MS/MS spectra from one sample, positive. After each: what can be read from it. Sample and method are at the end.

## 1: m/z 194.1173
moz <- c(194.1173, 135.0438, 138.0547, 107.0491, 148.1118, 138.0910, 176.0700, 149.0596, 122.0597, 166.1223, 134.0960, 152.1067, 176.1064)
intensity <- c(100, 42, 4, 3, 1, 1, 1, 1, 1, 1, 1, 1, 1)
ion <- c("C11H16NO2+ (precursor)", "C8H7O2+ loss of C3H9N", "C7H8NO2+ loss of C4H8", "C7H7O+ loss of C4H9NO", NA, NA, NA, NA, NA, NA, NA, NA, NA)
Which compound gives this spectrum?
The ion is C11H16NO2+. RT = 3.2 min

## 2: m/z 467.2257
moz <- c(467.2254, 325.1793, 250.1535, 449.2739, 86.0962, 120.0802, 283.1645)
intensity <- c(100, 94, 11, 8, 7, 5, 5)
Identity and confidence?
Not annotated. RT = 3.2 min

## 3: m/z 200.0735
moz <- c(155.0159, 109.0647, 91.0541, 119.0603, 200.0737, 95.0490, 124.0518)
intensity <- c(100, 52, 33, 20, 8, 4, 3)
ion <- c("C7H7O2S+ loss of C2H7N", "C7H9O+ loss of C2H5NOS", "C7H7+", NA, "C9H14NO2S+ (precursor)", NA, NA)
Annotation?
The ion is C9H14NO2S+. Class: Benzene and substituted derivatives. RT = 3.3 min

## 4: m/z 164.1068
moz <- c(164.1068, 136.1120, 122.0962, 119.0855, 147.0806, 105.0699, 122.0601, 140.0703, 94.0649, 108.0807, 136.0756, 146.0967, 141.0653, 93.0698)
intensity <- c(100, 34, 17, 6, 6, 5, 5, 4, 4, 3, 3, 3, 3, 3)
ion <- c("C10H14NO+ (precursor)", "C9H14N+ loss of CO", "C8H12N+ loss of C2H2O", "C9H11+ loss of CH3NO", "C10H11O+ loss of NH3", "C8H9+ loss of C2H5NO", "C7H8NO+ loss of C3H6", NA, "C6H8N+ loss of C4H6O", "C7H10N+ loss of C3H4O", "C8H10NO+ loss of C2H4", "C10H12N+ loss of H2O", NA, "C7H9+ loss of C3H5NO")
Best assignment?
Likely formula C10H13NO ([M+H]+, ion C10H14NO+). RT = 3.3 min

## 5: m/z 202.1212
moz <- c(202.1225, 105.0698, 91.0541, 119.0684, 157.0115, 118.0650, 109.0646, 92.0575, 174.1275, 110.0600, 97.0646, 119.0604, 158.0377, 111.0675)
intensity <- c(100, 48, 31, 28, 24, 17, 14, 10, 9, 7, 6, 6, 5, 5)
ion <- c("C13H16NO+ (precursor)", "C8H9+ loss of C5H7NO", "C7H7+", NA, NA, "C8H8N+ loss of C5H8O", "C7H9O+ loss of C6H7N", NA, "C12H16N+ loss of CO", "C6H8NO+ loss of C7H8", "C6H9O+", NA, NA, NA)
Best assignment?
The ion is C13H16NO+. RT = 3.3 min

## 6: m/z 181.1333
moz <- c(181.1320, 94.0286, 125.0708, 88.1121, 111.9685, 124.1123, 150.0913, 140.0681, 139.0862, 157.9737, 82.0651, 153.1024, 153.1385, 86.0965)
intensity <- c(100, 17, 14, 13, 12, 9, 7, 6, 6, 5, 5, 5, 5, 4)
ion <- c("C10H17N2O+ (precursor)", "C5H4NO+ loss of C5H13N", "C6H9N2O+ loss of C4H8", "C5H14N+ loss of C5H3NO", NA, "C8H14N+ loss of C2H3NO", "C9H12NO+ loss of CH5N", NA, "C7H11N2O+ loss of C3H6", NA, "C5H8N+ loss of C5H9NO", "C8H13N2O+ loss of C2H4", "C9H17N2+ loss of CO", "C5H12N+ loss of C5H5NO")
What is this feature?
The ion is C10H17N2O+. RT = 3.3 min.
Candidates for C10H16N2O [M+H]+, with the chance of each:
N-(3-methylbutyl)-1H-pyrrole-2-carboxamide, CC(C)CCNC(=O)c1ccc[nH]1, p=11%
other, p=89%

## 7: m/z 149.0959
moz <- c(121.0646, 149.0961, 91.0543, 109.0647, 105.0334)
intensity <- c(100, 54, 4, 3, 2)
ion <- c("C8H9O+ loss of C2H4", "C10H13O+ (precursor)", NA, NA, NA)
Identity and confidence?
The ion is C10H13O+. RT = 3.4 min

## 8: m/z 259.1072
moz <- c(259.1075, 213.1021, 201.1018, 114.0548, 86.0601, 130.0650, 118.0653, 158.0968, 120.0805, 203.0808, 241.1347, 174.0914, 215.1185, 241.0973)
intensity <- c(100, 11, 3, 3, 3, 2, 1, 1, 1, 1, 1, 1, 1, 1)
ion <- c("C14H15N2O3+ (precursor)", "C13H13N2O+ loss of CH2O2", "C12H13N2O+ loss of C2H2O2", "C5H8NO2+", "C4H8NO+", "C9H8N+", "C8H8N+", "C11H12N+", "C8H10N+", "C11H11N2O2+ loss of C3H4O", NA, "C11H12NO+ loss of C3H3NO2", "C13H15N2O+ loss of CO2", "C14H13N2O2+ loss of H2O")
What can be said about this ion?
The ion is C14H15N2O3+. RT = 3.4 min

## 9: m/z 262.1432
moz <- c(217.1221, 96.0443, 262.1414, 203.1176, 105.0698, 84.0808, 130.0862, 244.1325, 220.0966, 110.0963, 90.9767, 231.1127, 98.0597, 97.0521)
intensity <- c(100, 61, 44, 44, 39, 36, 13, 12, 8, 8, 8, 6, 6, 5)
ion <- c("C14H17O2+ loss of CH3NO", "C5H6NO+", "C15H20NO3+ (precursor)", NA, "C8H9+", "C5H10N+", "C6H12NO2+", "C15H18NO2+ loss of H2O", "C12H14NO3+ loss of C3H6", "C7H12N+", NA, NA, "C5H8NO+", NA)
What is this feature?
Likely formula C15H19NO3 ([M+H]+, ion C15H20NO3+). Class: Carboxylic acids and derivatives. RT = 3.4 min.
Candidates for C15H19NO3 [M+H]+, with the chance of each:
1-(3-phenylpropanoylamino)cyclopentane-1-carboxylic acid, O=C(CCc1ccccc1)NC1(C(=O)O)CCCC1, p=44%
2-(3-phenylpropanoylamino)hex-5-enoic acid, C=CCCC(NC(=O)CCc1ccccc1)C(=O)O, p=6%
other, p=50%

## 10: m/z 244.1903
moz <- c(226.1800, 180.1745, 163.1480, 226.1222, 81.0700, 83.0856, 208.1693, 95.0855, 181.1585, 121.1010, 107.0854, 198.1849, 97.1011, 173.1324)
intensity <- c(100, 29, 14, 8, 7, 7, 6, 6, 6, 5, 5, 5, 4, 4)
ion <- c("C13H24NO2+ loss of H2O", "C12H22N+ loss of CH2O2 + H2O", "C12H19+ loss of CH7NO3", NA, "C6H9+", "C6H11+", "C13H22NO+ loss of 2 H2O", "C7H11+", "C12H21O+ loss of CH5NO2", "C9H13+", "C8H11+", "C12H24NO+ loss of CH2O2", "C7H13+", "C13H17+ loss of H9NO3")
Identity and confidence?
Likely formula C13H25NO3 ([M+H]+, ion C13H26NO3+). Class: Fatty Acyls. RT = 3.4 min.
Candidates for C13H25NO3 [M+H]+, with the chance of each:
13-amino-13-oxotridecanoic acid, NC(=O)CCCCCCCCCCCC(=O)O (in silico), p=21%
other, p=79%

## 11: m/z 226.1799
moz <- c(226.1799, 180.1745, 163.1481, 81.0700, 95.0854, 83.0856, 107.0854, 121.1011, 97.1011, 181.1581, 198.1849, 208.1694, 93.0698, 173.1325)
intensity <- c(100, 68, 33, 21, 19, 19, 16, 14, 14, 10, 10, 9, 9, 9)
ion <- c("C13H24NO2+ (precursor)", "C12H22N+ loss of CH2O2", "C12H19+ loss of CH5NO2", "C6H9+", "C7H11+", "C6H11+", "C8H11+", "C9H13+", "C7H13+", "C12H21O+ loss of CH3NO", NA, "C13H22NO+ loss of H2O", "C7H9+", "C13H17+ loss of 2 H2O + NH3")
Identity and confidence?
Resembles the [M+H-H2O]+ spectrum of Brassylic acid (O=C(O)CCCCCCCCCCCC(=O)O, m/z 227.1642); the precursor differs by +HN -O. That gives C13H24NO2+. Suggests O replaced by NH (such as acid to amide). The formula is firmer than the structure. Co-elutes with scan 10, which gives this ion as a fragment: possibly formed in the source. RT = 3.4 min

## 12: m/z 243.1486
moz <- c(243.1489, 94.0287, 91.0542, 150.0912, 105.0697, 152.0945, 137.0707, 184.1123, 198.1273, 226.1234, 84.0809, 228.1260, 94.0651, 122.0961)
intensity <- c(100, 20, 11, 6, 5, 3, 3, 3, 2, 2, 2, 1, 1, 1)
ion <- c("C15H19N2O+ (precursor)", "C5H4NO+", "C7H7+", "C9H12NO+ loss of C6H7N", "C8H9+", "C8H12N2O+•", "C7H9N2O+", "C13H14N+ loss of C2H5NO", "C14H16N+ loss of CH3NO", "C15H16NO+ loss of NH3", "C5H10N+", NA, "C6H8N+", "C8H12N+")
Best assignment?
The ion is C15H19N2O+. RT = 3.5 min

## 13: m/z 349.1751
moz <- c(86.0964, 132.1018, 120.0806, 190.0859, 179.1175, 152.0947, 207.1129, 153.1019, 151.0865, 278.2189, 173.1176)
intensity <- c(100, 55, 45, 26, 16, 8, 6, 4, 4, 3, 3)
ion <- c("C5H12N+", "C6H14NO2+", "C8H10N+", "C11H12NO2+", "C10H15N2O+", NA, "C11H15N2O2+", "C8H13N2O+", NA, NA, NA)
What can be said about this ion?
Likely formula C18H24N2O5 ([M+H]+, ion C18H25N2O5+). Class: Carboxylic acids and derivatives. RT = 3.5 min

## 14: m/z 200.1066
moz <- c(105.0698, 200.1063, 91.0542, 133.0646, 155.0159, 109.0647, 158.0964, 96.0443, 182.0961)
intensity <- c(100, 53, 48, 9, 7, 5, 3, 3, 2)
ion <- c("C8H9+ loss of C5H5NO", "C13H14NO+ (precursor)", "C7H7+", "C9H9O+ loss of C4H5N", NA, "C7H9O+ loss of C6H5N", NA, NA, NA)
Annotation?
The ion is C13H14NO+. RT = 3.5 min

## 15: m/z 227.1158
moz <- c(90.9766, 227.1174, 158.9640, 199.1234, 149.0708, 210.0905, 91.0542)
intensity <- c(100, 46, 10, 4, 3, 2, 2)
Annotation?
No confident match or formula. RT = 3.7 min

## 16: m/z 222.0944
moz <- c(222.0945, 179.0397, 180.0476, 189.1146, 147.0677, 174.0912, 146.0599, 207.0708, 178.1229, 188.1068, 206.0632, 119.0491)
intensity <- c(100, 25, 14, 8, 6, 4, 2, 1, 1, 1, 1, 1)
ion <- c("C12H16NOS+ (precursor)", "C9H9NOS+•", "C9H10NOS+ loss of C3H6", "C12H15NO+•", "C9H9NO+•", "C11H12NO+ loss of CH4S", "C9H8NO+ loss of C3H8S", NA, NA, NA, NA, NA)
Best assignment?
Likely formula C12H15NOS ([M+H]+, ion C12H16NOS+). RT = 3.7 min

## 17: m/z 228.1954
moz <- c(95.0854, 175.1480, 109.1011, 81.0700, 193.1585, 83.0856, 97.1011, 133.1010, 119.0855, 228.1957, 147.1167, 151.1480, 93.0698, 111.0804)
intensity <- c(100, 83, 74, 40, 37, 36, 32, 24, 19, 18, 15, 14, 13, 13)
ion <- c("C7H11+", "C13H19+ loss of 2 H2O + NH3", "C8H13+", "C6H9+", "C13H21O+ loss of H2O + NH3", "C6H11+", "C7H13+", "C10H13+ loss of C3H13NO2", "C9H11+", "C13H26NO2+ (precursor)", "C11H15+ loss of C2H11NO2", "C11H19+ loss of C2H7NO2", "C7H9+", "C7H11O+")
Annotation?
The ion is C13H26NO2+. Class: Fatty Acyls. RT = 3.7 min

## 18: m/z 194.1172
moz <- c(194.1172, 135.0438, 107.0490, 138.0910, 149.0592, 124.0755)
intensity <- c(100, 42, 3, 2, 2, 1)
ion <- c("C11H16NO2+ (precursor)", "C8H7O2+ loss of C3H9N", "C7H7O+ loss of C4H9NO", "C8H12NO+ loss of C3H4O", NA, NA)
Which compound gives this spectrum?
The ion is C11H16NO2+. RT = 3.9 min

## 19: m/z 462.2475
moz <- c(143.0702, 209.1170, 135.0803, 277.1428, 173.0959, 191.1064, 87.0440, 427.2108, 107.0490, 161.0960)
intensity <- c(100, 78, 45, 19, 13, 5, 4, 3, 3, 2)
ion <- c("C7H11O3+", "C12H17O3+", "C9H11O+", "C16H21O4+", "C12H13O+", "C12H15O2+", NA, NA, NA, NA)
Annotation?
Likely formula C25H32O7 ([M+NH4]+, ion C25H36NO7+). Class: Benzene and substituted derivatives. RT = 4.1 min.
Candidates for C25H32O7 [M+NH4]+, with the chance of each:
C=C(C)C(=O)OCC(O)COc1ccc(C(C)(C)c2ccc(OCC(O)CO)cc2)cc1 (in silico), p=23%
other, p=77%

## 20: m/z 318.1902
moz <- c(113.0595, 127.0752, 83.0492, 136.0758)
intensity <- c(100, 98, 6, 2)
ion <- c("C6H9O2+", "C7H11O2+", "C5H7O+", NA)
Best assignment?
Likely formula C15H24O6 ([M+NH4]+, ion C15H28NO6+). RT = 4.1 min.
Candidates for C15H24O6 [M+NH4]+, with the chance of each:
C=C(C)C(=O)OCCOCCOCCOC(=O)C(C)=CC (in silico), p=21%
other, p=79%

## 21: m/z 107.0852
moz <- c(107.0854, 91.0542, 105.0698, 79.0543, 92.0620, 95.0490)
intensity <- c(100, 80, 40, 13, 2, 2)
ion <- c("C8H11+ (precursor)", "C7H7+ loss of CH4", NA, "C6H7+ loss of C2H4", NA, NA)
Best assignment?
The ion is C8H11+. RT = 4.5 min.
Candidates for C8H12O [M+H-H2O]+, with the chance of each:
2,5-dimethylcyclohexa-2,4-dien-1-ol, CC1=CC=C(C)C(O)C1, p=7%
1,5-dimethylcyclohexa-2,4-dien-1-ol, CC1=CC=CC(C)(O)C1, p=6%
1,4-dimethylcyclohexa-2,4-dien-1-ol, CC1=CCC(C)(O)C=C1, p=5%
other, p=82%

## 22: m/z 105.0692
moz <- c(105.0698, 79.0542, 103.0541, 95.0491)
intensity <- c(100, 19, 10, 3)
ion <- c("C8H9+ (precursor)", "C6H7+ loss of C2H2", NA, NA)
What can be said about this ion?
The ion is C8H9+. RT = 4.5 min

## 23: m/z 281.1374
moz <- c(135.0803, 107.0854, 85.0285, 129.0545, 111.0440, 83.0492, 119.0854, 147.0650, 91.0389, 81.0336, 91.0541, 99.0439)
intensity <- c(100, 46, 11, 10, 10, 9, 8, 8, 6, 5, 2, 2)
ion <- c("C9H11O+", "C8H11+", "C4H5O2+", "C6H9O3+", "C6H7O2+", "C5H7O+", "C9H11+", "C6H11O4+", "C3H7O3+", "C5H5O+", NA, NA)
Identity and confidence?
The ion is C15H21O5+. RT = 4.5 min

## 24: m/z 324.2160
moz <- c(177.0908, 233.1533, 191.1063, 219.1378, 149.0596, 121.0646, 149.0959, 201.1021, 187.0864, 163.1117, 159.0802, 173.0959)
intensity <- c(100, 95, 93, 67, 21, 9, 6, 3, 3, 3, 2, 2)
ion <- c("C11H13O2+", "C15H21O2+ loss of C3H9NO2", "C12H15O2+", "C14H19O2+", "C9H9O2+", "C8H9O+", "C10H13O+", NA, NA, NA, NA, NA)
Annotation?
The ion is C18H30NO4+. RT = 4.5 min

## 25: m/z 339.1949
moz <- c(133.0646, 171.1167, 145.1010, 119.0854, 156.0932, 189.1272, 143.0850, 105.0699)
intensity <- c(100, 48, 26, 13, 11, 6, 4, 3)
ion <- c("C9H9O+", "C13H15+", "C11H13+", "C9H11+", "C12H12+•", "C13H17O+", NA, NA)
Which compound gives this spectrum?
The ion is C22H27O3+. Class: Benzene and substituted derivatives. RT = 4.6 min

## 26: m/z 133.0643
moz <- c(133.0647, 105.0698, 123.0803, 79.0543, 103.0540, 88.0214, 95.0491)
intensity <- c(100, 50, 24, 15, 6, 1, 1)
ion <- c("C9H9O+ (precursor)", "C8H9+ loss of CO", NA, "C6H7+ loss of C3H2O", "C8H7+ loss of CH2O", NA, NA)
Best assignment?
The ion is C9H9O+. Class: Benzene and substituted derivatives. RT = 4.8 min

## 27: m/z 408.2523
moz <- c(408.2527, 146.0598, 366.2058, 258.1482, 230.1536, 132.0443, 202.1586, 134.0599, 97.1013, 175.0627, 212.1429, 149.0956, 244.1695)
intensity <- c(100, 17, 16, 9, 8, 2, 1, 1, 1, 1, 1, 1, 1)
ion <- c("C26H34NO3+ (precursor)", "C9H8NO+", "C23H28NO3+ loss of C3H6", "C16H20NO2+", "C15H20NO+", "C8H6NO+", "C14H20N+", "C8H8NO+", "C7H13+", NA, NA, NA, NA)
Which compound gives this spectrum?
The ion is C26H34NO3+. RT = 4.9 min

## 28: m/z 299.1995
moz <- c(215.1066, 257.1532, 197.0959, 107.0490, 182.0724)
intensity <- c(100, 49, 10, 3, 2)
ion <- c("C14H15O2+ loss of C6H12", "C17H21O2+ loss of C3H6", "C14H13O+", NA, NA)
What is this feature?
Ion formula probably C20H27O2+. RT = 4.9 min

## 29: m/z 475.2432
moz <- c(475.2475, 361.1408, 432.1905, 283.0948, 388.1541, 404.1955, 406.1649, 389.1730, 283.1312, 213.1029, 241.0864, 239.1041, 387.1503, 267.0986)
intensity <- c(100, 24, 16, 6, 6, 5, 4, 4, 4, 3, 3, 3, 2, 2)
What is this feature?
Not annotated. RT = 4.9 min

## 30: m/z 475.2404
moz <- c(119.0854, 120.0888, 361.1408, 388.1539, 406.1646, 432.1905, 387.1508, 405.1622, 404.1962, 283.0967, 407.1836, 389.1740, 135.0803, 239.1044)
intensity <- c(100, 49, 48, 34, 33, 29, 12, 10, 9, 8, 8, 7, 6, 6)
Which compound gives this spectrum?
Unknown. RT = 5.0 min

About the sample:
Sample origin: Homo sapiens
Acquired on: Q Exactive
Study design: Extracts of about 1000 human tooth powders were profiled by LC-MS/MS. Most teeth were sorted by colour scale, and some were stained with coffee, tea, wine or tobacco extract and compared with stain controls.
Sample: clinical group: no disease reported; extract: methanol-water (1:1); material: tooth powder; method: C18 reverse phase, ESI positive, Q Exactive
Dataset: phase2 1000 teeth
Tags: Teeth, Stains
